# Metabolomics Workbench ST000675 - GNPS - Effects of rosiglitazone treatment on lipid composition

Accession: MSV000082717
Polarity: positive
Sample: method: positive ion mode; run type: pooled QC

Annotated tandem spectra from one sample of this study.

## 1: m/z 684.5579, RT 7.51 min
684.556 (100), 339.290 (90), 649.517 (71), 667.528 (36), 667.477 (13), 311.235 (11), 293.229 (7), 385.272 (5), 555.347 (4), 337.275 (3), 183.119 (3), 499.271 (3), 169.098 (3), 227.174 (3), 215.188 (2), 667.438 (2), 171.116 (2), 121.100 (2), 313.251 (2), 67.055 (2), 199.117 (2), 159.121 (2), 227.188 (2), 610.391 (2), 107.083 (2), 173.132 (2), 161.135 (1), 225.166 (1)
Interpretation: Level 3: DG 18:1_22:6 | C43H70O5 | [M+NH4]+.

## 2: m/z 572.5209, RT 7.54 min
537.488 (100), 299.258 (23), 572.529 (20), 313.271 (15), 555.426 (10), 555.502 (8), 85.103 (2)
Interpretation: DG 15:0_16:0, C34H66O5, [M+NH4]+; diacylglycerol by its class-specific fragments.

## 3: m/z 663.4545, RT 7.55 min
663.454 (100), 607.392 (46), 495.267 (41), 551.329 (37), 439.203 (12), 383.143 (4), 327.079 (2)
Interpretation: Peaks explained: 607.392 C38H56O4P+, 551.329 C34H48O4P+, 495.267 C30H40O4P+, 439.203 C26H32O4P+, 383.143 C22H24O4P+. C42H63O4P, seen as [M+H]+. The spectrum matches Tris(2,4-di-tert-butylphenyl)phosphate, CC(C)(C)c1ccc(OP(=O)(Oc2ccc(C(C)(C)C)cc2C(C)(C)C)Oc2ccc(C(C)(C)C)cc2C(C)(C)C)c(C(C)(C)C)c1 (MSI level 2).

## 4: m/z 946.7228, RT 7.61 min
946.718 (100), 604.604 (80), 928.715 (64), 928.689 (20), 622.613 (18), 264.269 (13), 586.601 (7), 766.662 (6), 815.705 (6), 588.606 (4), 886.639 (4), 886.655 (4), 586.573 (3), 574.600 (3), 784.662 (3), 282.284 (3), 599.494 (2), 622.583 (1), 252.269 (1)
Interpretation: Assigned ions: 928.715 C52H98NO12+, 622.613 C40H80NO3+, 604.604 C40H78NO2+, 264.269 C18H34N+. Ion C52H100NO13+, likely [M+H]+ of C52H99NO13; structure open. Estimated probability 0.98.

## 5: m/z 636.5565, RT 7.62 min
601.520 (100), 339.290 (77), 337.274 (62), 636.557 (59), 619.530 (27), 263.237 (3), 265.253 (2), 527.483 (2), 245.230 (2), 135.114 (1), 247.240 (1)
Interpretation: Assigned ions: 619.530 C39H71O5+, 601.520 C39H69O4+, 339.290 C21H39O3+, 337.274 C21H37O3+. Level 3: DG 18:1_18:2 | C39H70O5 | [M+NH4]+.

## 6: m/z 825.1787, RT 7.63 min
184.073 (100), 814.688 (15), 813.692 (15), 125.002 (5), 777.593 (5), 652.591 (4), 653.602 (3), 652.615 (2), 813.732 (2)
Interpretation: Not annotated.

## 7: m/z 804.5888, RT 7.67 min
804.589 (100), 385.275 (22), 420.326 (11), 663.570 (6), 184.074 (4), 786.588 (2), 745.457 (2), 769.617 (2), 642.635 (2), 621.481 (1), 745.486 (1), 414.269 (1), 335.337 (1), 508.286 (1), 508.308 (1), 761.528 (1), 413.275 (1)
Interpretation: Ion formula C47H83NO7P+; adduct and structure open. Estimated probability 0.95.

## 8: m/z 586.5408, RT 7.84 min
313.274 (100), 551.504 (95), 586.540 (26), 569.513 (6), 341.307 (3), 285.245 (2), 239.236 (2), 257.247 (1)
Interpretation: Peaks explained: 551.504 C35H67O4+, 313.274 C19H37O3+. [M+NH4]+ of DG 16:0_16:0, C35H68O5 (rule-based lipid annotation).

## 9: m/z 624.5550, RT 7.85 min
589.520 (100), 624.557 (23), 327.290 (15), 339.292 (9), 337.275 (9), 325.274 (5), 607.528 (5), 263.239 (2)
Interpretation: Ion formula probably C38H74NO5+.

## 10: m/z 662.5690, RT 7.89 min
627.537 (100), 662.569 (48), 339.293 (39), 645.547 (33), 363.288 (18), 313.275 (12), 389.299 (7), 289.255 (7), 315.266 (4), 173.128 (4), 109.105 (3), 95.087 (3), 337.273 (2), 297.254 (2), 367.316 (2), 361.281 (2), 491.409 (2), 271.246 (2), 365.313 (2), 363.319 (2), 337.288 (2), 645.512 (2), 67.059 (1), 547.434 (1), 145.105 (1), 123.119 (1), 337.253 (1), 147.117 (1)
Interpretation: Ion formula C41H76NO5+; adduct and structure open. Estimated probability 0.99.

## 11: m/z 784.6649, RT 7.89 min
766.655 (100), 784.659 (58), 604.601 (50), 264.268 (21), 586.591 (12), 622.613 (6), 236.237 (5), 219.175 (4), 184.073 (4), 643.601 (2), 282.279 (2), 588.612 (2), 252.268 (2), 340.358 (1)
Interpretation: [M+H]+ of C46H89NO8. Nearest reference: HexCer 18:1;O2/22:0; the fit is partial.

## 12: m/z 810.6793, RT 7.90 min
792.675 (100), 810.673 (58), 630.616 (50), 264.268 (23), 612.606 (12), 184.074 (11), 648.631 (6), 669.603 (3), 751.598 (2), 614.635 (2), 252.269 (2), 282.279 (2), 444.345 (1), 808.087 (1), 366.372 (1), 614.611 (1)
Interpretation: Main product ions: 792.675 C48H90NO7+, 648.631 C42H82NO3+, 630.616 C42H80NO2+, 264.268 C18H34N+. C48H92NO8+ fits the precursor and fragments; [M+H]+ of C48H91NO8. Structure not assigned.

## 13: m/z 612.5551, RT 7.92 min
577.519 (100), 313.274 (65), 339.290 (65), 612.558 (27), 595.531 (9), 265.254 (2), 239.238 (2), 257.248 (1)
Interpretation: Fragments are those of a diacylglycerol. Mass fits DG 16:0_18:1, C37H70O5, as [M+NH4]+.

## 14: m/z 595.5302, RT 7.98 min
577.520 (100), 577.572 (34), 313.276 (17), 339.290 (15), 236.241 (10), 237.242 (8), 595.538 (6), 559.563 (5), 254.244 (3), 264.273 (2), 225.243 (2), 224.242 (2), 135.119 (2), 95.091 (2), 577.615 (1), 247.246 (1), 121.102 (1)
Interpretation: Ion C37H71O5+, likely [M+H]+ of C37H70O5; structure open. Estimated probability 1.00.

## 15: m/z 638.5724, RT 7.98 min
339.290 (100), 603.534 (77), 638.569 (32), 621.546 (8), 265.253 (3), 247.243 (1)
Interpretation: Level 3: DG 18:1_18:1 | C39H72O5 | [M+NH4]+. Double-bond positions are not determined.

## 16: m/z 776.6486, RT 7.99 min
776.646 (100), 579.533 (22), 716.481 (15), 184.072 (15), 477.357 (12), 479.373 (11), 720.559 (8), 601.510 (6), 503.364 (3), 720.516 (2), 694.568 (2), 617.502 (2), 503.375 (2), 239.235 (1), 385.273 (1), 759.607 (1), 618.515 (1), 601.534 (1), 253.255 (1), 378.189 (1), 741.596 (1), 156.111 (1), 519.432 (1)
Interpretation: Level 3: PC O-36:0 | C44H90NO7P | [M+H]+. Sum composition; the individual chains are not resolved.

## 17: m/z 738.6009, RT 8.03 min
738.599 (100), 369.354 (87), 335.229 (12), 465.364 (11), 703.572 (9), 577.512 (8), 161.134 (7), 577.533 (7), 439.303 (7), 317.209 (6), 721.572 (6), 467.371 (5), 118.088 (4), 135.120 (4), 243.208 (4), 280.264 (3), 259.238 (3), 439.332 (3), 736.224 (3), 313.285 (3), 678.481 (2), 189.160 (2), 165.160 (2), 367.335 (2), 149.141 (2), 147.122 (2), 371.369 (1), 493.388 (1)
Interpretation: Ion formula C47H80NO5+; adduct and structure open. Estimated probability 0.97.

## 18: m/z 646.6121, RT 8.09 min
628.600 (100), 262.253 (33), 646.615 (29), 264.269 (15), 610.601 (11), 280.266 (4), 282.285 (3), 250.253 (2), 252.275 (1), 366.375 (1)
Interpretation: Ion C42H80NO3+, likely [M+H]+ of C42H79NO3; structure open. Class: Sphingolipids. Estimated probability 0.99.

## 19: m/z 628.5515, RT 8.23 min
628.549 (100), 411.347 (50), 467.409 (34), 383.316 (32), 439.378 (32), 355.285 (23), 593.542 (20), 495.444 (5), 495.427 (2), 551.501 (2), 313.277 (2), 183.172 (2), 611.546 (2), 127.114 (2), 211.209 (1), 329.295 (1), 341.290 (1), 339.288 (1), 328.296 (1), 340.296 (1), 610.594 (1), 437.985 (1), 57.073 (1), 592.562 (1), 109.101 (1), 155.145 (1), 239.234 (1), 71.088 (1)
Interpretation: Ion formula C37H74NO6+; adduct and structure open. Estimated probability 1.00.

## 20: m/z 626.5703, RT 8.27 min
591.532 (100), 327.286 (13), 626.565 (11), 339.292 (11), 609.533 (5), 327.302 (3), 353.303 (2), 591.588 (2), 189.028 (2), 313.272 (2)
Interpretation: Ion C38H76NO5+, likely [M+NH4]+ of C38H72O5; structure open. Estimated probability 0.98.

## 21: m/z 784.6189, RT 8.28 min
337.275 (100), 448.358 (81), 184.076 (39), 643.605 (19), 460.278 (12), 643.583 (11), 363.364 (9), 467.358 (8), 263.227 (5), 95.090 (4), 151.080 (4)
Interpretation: Fragments: 448.358 C24H51NO4P+, 337.275 C21H37O3+. Ion formula C45H87NO7P+; adduct and structure open. Estimated probability 0.97.

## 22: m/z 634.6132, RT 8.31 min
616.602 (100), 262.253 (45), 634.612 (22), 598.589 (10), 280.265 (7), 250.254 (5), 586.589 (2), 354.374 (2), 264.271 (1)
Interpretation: Fragment formulas: 616.602 C41H78NO2+, 598.589 C41H76NO+, 262.253 C18H32N+. Ion C41H80NO3+, likely [M+H]+ of C41H79NO3; structure open. Estimated probability 0.99.
